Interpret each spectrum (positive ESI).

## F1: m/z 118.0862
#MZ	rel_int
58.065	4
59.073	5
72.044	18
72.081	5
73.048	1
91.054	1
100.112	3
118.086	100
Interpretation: The ion is C5H12NO2+. Elutes at 61 s.

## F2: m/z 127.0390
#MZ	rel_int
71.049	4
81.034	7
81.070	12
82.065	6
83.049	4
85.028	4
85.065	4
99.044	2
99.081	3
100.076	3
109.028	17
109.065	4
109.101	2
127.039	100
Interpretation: The ion is C6H7O3+. Elutes at 63 s.

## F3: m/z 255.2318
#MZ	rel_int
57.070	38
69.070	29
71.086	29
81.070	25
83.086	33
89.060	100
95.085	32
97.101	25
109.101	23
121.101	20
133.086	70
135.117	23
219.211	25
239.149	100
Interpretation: Assigned ions: 83.086 C6H11+, 57.070 C4H9+. The ion is C16H31O2+. Elutes at 63 s.

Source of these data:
Source given for the study: built environment
Acquired on: Q Exactive
Method: C18 positive ESI Q Exactive Plus
Extract: 50% ethanol
Surface location: floor_lab
Material: linoleum surface swab
Setting: research building
Project: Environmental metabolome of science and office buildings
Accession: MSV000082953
